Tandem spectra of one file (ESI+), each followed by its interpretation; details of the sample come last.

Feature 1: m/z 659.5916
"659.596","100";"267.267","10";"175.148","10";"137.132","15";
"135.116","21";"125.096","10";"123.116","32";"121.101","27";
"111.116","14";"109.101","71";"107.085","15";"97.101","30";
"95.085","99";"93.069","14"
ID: Peaks explained: 123.116 C9H15+, 109.101 C8H13+, 97.101 C7H13+, 95.085 C7H11+. Ion C43H79O4+, likely [M+H-H2O]+ of C43H80O5; structure open. Class: Glycerolipids. Retention time: 56.4 min.

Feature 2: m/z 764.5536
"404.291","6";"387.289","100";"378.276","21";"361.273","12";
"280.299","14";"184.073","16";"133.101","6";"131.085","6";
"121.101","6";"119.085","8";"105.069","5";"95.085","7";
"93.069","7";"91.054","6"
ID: Ion formula C44H79NO7P+; adduct and structure open. Class: Glycerophospholipids. Retention time: 57.2 min.

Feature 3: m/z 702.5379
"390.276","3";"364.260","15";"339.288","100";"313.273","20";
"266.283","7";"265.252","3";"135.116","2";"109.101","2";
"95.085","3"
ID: Fragments: 364.260 C18H39NO4P+, 339.288 C21H39O3+, 313.273 C19H37O3+, 266.283 C18H36N+. Ion C39H77NO7P+, likely [M+H]+ of C39H76NO7P; structure open. Class: Glycerophospholipids. Retention time: 57.6 min.

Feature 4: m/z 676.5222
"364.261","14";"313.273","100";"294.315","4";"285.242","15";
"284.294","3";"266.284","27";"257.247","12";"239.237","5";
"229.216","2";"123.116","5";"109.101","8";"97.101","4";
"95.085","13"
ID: Fragments: 364.261 C18H39NO4P+, 313.273 C19H37O3+, 285.242 C17H33O3+, 266.284 C18H36N+. Ion C37H75NO7P+, likely [M+H]+ of C37H74NO7P; structure open. Class: Glycerophospholipids. Retention time: 57.6 min.

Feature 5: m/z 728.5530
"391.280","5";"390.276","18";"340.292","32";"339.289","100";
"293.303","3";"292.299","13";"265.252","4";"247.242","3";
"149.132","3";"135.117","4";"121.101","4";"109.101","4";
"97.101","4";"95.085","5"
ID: Ion C41H79NO7P+, likely [M+H]+ of C41H78NO7P; structure open. Class: Glycerophospholipids. Retention time: 57.9 min.

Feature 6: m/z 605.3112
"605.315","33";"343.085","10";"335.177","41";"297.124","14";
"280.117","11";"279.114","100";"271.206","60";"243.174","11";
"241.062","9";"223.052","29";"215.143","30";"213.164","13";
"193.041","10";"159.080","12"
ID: Formula C33H50O6P2, ion [M+H]+. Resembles Bis (2,4-di-tert-butylphenyl) pentaerythritol diphosphite (CC(C)(C)c1ccc(OP2OCC3(CO2)COP(Oc2ccc(C(C)(C)C)cc2C(C)(C)C)OC3)c(C(C)(C)C)c1) but not peak for peak; possibly an isomer. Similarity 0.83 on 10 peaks. Retention time: 58.0 min.

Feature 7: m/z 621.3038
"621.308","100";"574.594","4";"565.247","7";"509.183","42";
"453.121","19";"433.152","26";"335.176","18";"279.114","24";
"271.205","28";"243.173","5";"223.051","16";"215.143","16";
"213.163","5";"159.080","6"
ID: Ion C33H51O7P2+, likely [M+H]+ of C33H50O7P2; structure open. Class: Benzene and substituted derivatives. Retention time: 58.2 min.
Ranked candidates for C33H50O7P2 [M+H]+: 0.30 CC(C)(C)c1ccc(OP2OCC3(CO2)COP(=O)(Oc2ccc(C(C)(C)C)cc2C(C)(C)C)OC3)c(C(C)(C)C)c1 | 0.04 CC(C)(C)c1ccc(OP2(=O)OCC3(CO2)COP(=O)(c2ccc(C(C)(C)C)cc2C(C)(C)C)OC3)c(C(C)(C)C)c1 (in silico) | 0.66 not listed

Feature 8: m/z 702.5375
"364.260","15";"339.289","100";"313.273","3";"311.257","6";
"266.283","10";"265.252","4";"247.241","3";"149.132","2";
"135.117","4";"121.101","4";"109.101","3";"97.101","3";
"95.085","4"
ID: Ion C39H77NO7P+, likely [M+H]+ of C39H76NO7P; structure open. Class: Glycerophospholipids. Retention time: 58.7 min.

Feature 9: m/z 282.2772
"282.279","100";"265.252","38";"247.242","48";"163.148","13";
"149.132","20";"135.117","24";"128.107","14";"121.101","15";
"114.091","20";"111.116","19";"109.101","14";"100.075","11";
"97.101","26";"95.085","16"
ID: Fragment formulas: 265.252 C18H33O+, 247.242 C18H31+. C18H35NO, seen as [M+H]+: FA 18:1 amide. Retention time: 58.7 min.

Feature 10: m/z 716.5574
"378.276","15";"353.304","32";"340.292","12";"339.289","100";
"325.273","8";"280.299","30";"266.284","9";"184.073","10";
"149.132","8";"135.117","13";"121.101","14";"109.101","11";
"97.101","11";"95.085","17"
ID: Ion C40H79NO7P+, likely [M+H]+ of C40H78NO7P; structure open. Class: Glycerophospholipids. Retention time: 59.1 min.

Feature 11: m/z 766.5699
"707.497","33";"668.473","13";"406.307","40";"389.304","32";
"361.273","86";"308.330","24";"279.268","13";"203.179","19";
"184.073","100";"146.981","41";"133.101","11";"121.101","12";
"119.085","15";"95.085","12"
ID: Ion formula C44H81NO7P+; adduct and structure open. Retention time: 59.3 min.

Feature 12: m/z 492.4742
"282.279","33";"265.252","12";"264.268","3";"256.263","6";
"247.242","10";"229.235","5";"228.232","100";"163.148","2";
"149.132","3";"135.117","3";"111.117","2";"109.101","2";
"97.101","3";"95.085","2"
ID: Ion C32H62NO2+, likely [M+H]+ of C32H61NO2; structure open. Class: Fatty Acyls. Retention time: 59.9 min.
Ranked candidates for C32H61NO2 [M+H]+: 0.20 CCCCCCCCC=CCCCCCCCC(=O)NC(=O)CCCCCCCCCCCCC (in silico) | 0.80 not listed

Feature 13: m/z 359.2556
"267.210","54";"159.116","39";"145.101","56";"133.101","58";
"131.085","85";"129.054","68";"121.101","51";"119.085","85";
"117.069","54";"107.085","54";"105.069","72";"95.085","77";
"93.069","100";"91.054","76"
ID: Fragments: 131.085 C10H11+, 119.085 C9H11+, 93.069 C7H9+. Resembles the [M+H]+ spectrum of FA 20:5 (m/z 303.2319); the precursor differs by +C3H4O. Ion C23H35O3+, neutral C23H34O3. Treat the relationship as a lead only. Retention time: 59.9 min.

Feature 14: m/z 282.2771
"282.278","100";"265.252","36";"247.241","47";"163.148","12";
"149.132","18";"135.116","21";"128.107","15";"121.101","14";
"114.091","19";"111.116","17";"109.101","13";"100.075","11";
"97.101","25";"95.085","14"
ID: Lipid FA 18:1 amide (C18H35NO, [M+H]+), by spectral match. The chain is known only by its carbons and double bonds. Retention time: 60.8 min.

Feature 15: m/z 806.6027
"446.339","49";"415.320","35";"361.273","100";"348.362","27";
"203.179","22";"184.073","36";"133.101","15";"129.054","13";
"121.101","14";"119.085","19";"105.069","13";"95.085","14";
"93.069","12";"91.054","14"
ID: Peaks explained: 446.339 C24H49NO4P+, 415.320 C27H43O3+, 361.273 C23H37O3+, 184.073 C5H15NO4P+. Ion formula C47H85NO7P+; adduct and structure open. Class: Glycerophospholipids. Retention time: 61.1 min.

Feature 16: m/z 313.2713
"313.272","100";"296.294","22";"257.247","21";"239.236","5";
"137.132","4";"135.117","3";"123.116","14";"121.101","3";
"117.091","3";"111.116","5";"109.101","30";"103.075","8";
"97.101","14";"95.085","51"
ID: Ion formula C19H37O3+; adduct and structure open. Possibly formed in the source. Retention time: 61.3 min.

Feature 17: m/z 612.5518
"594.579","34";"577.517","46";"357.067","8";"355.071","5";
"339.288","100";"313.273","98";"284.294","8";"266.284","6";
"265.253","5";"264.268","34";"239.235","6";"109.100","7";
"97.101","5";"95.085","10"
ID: Ion formula C37H74NO5+; adduct and structure open. Class: Glycerolipids. Retention time: 61.3 min.

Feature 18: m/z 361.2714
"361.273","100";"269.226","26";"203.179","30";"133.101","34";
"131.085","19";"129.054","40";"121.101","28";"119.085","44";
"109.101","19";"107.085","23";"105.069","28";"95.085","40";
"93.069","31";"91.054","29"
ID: Ion formula C23H37O3+; adduct and structure open. Retention time: 61.4 min.

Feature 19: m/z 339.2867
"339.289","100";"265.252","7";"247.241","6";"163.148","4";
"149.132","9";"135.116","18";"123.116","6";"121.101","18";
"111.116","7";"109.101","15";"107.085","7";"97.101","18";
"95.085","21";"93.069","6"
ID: Fragments: 121.101 C9H13+, 95.085 C7H11+. Ion formula C21H39O3+; adduct and structure open. Retention time: 61.5 min.

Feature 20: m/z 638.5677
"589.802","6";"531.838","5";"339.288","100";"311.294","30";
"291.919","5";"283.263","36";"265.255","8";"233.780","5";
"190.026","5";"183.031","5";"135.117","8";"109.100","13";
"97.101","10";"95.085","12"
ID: Ion C39H76NO5+, likely [M+NH4]+ of C39H72O5; structure open. Class: Glycerolipids. Retention time: 61.7 min.

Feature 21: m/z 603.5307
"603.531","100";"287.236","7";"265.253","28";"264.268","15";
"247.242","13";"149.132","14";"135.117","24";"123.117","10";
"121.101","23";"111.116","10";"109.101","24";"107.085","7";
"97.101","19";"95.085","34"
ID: Main product ions: 265.253 C18H33O+, 135.117 C10H15+, 109.101 C8H13+, 95.085 C7H11+. Ion C39H71O4+, likely [M+H-H2O]+ of C39H72O5; structure open. Retention time: 61.7 min.

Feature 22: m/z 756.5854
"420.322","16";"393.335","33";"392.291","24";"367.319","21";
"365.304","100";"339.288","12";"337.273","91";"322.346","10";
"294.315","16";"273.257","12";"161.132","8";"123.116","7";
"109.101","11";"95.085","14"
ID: Peaks explained: 393.335 C25H45O3+, 365.304 C23H41O3+, 337.273 C21H37O3+. Ion formula C43H83NO7P+; adduct and structure open. Retention time: 61.8 min.

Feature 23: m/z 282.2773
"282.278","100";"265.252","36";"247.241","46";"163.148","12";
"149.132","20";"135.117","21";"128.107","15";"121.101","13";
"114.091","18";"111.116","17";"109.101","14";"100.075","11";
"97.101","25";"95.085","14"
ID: Neutral losses: H3N (ammonia) to 265.252. C18H35NO, seen as [M+H]+: FA 18:1 amide. Double-bond position and branching are not determined. Belongs to fatty acid amide. Retention time: 61.8 min.

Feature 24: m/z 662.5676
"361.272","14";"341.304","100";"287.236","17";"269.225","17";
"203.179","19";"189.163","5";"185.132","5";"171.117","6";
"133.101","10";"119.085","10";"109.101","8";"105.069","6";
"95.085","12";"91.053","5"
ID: Fragment formulas: 341.304 C21H41O3+, 203.179 C15H23+. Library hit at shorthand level: DG 18:0_20:4 | C41H72O5 | [M+NH4]+. Retention time: 61.9 min.

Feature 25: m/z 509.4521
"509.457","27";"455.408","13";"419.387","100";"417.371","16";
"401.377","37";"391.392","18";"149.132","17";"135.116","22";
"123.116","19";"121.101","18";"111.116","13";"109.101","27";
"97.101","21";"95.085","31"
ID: Assigned ions: 419.387 C28H51O2+, 95.085 C7H11+. Ion formula C32H61O4+; adduct and structure open. Retention time: 62.3 min.

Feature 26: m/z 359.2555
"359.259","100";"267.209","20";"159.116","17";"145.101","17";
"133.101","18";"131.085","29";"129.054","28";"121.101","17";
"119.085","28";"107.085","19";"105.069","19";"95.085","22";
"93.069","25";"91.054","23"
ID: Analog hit: FA 20:4;O | [M+H-H2O]+ | delta +56.0262 | +C3H4O. That gives C23H35O3+. The link is tentative. Retention time: 62.5 min.

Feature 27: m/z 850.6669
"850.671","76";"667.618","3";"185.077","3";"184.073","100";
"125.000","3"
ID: Lipid: PC O-42:5 (C50H92NO7P, [M+H]+). Only the total of carbons and double bonds is known. Retention time: 62.6 min.

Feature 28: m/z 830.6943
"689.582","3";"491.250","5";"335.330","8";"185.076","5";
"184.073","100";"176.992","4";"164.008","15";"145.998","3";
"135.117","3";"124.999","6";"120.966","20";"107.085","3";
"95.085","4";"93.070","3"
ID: Assigned ions: 335.330 C23H43O+, 184.073 C5H15NO4P+. Lipid: PC O-40:1 (C48H96NO7P, [M+H]+). Retention time: 62.8 min.

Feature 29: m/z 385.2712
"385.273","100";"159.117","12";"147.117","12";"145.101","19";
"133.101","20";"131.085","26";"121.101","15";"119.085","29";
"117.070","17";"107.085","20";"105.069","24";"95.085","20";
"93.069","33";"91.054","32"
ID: Main product ions: 131.085 C10H11+, 119.085 C9H11+, 93.069 C7H9+, 91.054 C7H7+. Ion formula C25H37O3+; adduct and structure open. Retention time: 63.2 min.

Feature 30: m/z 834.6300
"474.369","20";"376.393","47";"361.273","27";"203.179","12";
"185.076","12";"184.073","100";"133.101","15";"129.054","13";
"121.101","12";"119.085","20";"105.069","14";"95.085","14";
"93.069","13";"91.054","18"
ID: Peaks explained: 376.393 C26H50N+, 184.073 C5H15NO4P+. Ion formula C49H89NO7P+; adduct and structure open. Class: Glycerophospholipids. Retention time: 63.4 min.

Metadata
Source: Homo sapiens
Acquired on: LTQ Orbitrap Velos
Treatment: MERS-CoV delta16 mutant infection
Time: 24 hours
Method: lipidomics, positive mode
Material: Calu-3 2B4 cells
Title: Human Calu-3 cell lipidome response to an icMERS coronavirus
